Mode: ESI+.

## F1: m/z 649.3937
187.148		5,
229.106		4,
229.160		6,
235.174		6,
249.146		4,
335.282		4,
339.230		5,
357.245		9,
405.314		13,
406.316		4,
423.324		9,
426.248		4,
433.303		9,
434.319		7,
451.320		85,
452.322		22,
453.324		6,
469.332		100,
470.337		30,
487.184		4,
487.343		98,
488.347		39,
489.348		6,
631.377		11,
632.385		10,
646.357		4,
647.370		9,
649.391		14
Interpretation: Likely formula C36H56O10 ([M+H]+, ion C36H57O10+). Confidence 0.92. Eluted at 286 s.

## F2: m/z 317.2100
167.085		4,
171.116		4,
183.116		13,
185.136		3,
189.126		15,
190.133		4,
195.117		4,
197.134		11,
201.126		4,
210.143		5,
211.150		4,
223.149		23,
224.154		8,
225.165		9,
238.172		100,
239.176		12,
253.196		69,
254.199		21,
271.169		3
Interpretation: Likely formula C20H28O3 ([M+H]+, ion C20H29O3+). Class: Prenol lipids. Confidence 0.99. Eluted at 330 s.
Chance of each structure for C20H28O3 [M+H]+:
  CC(C)(O)c1ccc2c(c1)CCC1C(C)(C(=O)O)CCCC21C (0.24)
  Majusanic acid E, CC(CO)c1ccc2c(c1)CCC1C(C)(C(=O)O)CCCC21C (0.04)
  CC(C)c1ccc2c(c1)C(O)CC1C(C)(C(=O)O)CCCC21C (0.04)
  other (0.68)

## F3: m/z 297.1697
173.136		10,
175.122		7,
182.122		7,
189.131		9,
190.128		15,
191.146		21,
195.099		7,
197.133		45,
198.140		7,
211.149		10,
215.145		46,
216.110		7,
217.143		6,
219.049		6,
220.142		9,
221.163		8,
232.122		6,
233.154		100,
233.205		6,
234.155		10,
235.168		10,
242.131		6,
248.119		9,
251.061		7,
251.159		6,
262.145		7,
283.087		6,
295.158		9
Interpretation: Composition C16H25O5+; not identified further. Confidence 0.98. Eluted at 244 s.

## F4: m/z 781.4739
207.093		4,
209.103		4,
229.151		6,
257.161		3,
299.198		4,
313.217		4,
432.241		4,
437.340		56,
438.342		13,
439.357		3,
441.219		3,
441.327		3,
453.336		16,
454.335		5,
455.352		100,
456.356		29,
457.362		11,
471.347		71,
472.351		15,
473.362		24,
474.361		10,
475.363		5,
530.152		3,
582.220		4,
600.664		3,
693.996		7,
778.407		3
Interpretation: Likely formula C42H68O13 ([M+H]+, ion C42H69O13+). Confidence 0.93. Eluted at 278 s.

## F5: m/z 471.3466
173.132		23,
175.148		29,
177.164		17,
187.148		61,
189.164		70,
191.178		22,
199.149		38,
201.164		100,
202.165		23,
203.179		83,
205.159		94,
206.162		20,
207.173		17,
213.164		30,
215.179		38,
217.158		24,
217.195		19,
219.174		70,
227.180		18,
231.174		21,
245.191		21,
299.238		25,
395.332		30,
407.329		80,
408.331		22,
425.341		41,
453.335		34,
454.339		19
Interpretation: Composition C30H47O4+; not identified further. Confidence 1.00. Eluted at 371 s.

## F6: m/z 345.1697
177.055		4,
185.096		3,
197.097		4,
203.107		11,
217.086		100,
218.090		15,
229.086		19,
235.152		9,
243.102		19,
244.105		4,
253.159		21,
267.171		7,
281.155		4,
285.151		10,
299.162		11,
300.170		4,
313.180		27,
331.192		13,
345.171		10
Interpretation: Likely formula C20H24O5 ([M+H]+, ion C20H25O5+). Confidence 0.96. Eluted at 292 s.
Chance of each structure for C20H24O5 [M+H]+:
  CC(C(=O)O)c1ccc2c(c1)C(=O)CC1C(C)(C(=O)O)CCCC21C (in silico) (0.14)
  CC1(C(=O)O)CCCC2(C)C3=C(CCC12)C(=O)C1=C(CC3)C(=O)OC1 (0.05)
  other (0.81)

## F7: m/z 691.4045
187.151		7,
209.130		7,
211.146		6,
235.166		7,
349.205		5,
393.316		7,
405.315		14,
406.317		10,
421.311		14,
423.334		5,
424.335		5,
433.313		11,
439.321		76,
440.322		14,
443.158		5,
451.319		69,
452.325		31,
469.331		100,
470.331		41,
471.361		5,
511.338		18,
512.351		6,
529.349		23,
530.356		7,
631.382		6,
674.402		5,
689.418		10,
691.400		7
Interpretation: Composition C38H59O11+; not identified further. Confidence 0.97. Eluted at 341 s.

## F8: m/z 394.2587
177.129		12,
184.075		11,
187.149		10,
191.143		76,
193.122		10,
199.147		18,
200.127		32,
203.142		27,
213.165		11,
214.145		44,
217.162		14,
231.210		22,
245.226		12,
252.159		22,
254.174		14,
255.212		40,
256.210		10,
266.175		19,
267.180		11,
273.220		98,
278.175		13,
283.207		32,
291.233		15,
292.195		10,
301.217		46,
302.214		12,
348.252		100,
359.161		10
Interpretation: Likely formula C22H35NO5 ([M+H]+, ion C22H36NO5+). Confidence 0.80. Eluted at 316 s.

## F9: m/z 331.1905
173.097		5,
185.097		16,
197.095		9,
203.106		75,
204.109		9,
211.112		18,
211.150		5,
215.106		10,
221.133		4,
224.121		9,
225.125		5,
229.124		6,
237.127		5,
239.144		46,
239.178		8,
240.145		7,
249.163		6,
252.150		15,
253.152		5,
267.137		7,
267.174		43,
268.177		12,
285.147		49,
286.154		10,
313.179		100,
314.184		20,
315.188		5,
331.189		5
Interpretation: Composition C20H27O4+; not identified further. Confidence 1.00. Eluted at 291 s.

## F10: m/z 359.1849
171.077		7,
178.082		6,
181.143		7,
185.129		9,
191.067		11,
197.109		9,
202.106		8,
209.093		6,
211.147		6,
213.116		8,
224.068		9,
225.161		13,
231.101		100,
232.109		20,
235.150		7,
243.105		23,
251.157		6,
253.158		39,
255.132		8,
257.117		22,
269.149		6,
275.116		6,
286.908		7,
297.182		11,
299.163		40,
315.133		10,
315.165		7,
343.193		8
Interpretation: Composition C21H27O5+; not identified further. Confidence 0.99. Eluted at 334 s.

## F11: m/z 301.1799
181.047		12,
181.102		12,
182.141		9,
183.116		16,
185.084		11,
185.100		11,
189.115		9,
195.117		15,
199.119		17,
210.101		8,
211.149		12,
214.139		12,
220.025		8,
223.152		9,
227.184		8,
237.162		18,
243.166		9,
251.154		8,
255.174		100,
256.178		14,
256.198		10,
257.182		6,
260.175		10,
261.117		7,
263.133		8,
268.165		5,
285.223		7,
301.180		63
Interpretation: Composition C19H25O3+; not identified further. Confidence 0.93. Eluted at 339 s.

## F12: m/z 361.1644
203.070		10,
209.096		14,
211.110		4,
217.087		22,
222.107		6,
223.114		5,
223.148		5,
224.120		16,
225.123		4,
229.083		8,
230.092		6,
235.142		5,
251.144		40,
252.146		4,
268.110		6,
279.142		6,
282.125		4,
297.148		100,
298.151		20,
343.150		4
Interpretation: Likely formula C20H24O6 ([M+H]+, ion C20H25O6+). Confidence 0.95. Eluted at 223 s.

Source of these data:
Sample origin: Trachymyrmex septentrionalis fungus garden
Mass spectrometer: maXis
Material: fungus garden
Extract: dichloromethane/methanol
Method: C18 reversed phase, ESI, maXis Q-TOF
Dataset: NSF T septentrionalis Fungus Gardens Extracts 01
